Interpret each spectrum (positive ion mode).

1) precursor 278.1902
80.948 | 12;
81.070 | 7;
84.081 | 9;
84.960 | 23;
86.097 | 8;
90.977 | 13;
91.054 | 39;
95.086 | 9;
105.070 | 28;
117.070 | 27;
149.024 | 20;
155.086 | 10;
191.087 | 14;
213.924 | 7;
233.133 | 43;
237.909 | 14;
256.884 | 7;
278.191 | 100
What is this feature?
Fragment formulas: 233.133 C18H17+, 105.070 C8H9+, 91.054 C7H7+. The ion is C20H24N+. Likely class: Dibenzocycloheptenes. RT 503 s.

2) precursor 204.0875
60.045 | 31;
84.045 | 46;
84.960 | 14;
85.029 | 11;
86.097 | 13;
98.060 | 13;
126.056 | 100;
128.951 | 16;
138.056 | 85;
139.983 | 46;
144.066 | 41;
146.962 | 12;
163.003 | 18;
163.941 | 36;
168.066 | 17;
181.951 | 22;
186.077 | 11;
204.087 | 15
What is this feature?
The ion is C8H14NO5+. RT 524 s.

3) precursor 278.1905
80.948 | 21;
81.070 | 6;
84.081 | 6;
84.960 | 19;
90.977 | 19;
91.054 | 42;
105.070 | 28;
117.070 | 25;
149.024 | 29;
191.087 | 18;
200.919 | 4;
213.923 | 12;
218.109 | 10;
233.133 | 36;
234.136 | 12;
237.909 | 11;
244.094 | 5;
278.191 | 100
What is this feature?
The ion is C20H24N+. Likely class: Dibenzocycloheptenes. RT 527 s.

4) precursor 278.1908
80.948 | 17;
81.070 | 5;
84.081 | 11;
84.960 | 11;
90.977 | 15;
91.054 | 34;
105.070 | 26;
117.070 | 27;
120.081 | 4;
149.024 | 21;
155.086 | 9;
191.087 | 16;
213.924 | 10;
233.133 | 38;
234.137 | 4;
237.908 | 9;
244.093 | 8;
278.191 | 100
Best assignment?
Fragments: 233.133 C18H17+, 91.054 C7H7+. The ion is C20H24N+. Likely class: Dibenzocycloheptenes. RT 516 s.

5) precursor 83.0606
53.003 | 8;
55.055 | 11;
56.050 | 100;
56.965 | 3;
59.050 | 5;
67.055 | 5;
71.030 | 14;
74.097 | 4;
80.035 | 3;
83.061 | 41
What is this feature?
Likely formula C4H6N2 ([M+H]+, ion C4H7N2+). RT 512 s.
Ranked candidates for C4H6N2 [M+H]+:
  30% Fomepizole, Cc1cn[nH]c1
  6% 4-methylimidazole, Cc1cnc[nH]1
  64% other

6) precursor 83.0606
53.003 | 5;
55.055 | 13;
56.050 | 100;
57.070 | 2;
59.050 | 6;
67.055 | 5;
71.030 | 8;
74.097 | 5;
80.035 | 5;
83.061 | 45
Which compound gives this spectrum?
Likely formula C4H6N2 ([M+H]+, ion C4H7N2+). RT 523 s.
Ranked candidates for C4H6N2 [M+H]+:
  30% Fomepizole, Cc1cn[nH]c1
  6% 4-methylimidazole, Cc1cnc[nH]1
  64% other

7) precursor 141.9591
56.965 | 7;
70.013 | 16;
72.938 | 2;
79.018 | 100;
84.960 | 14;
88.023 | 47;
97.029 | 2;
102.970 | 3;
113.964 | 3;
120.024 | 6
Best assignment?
Unknown. RT 517 s.

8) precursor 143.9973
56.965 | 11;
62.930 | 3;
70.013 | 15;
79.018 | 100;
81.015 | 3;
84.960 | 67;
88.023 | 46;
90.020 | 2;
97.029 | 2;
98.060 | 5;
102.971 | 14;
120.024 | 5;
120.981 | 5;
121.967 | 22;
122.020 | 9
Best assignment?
Unknown. RT 526 s.

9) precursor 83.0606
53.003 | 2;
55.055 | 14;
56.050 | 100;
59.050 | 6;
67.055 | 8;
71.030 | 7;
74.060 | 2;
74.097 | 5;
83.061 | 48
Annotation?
Likely formula C4H6N2 ([M+H]+, ion C4H7N2+). RT 533 s.
Ranked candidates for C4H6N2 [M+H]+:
  30% Fomepizole, Cc1cn[nH]c1
  6% 4-methylimidazole, Cc1cnc[nH]1
  64% other

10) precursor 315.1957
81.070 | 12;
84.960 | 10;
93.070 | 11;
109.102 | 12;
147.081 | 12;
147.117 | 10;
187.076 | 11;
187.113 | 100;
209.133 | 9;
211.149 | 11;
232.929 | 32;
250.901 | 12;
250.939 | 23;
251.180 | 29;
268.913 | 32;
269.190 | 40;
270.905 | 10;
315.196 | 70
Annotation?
Fragment formulas: 269.190 C19H25O+, 251.180 C19H23+, 187.113 C13H15O+, 147.081 C10H11O+. The ion is C20H27O3+. RT 520 s.
Ranked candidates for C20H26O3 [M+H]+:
  21% CC(C)c1ccc2c(c1)C(=O)CC1C(C)(C(=O)O)CCCC21C
  79% other

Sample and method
Source: Mus musculus
Mass spectrometer: Q-Exactive
Preparation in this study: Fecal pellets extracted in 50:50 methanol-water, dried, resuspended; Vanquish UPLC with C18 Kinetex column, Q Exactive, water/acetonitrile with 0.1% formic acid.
Material: feces
Data set: assorted dataset
MassIVE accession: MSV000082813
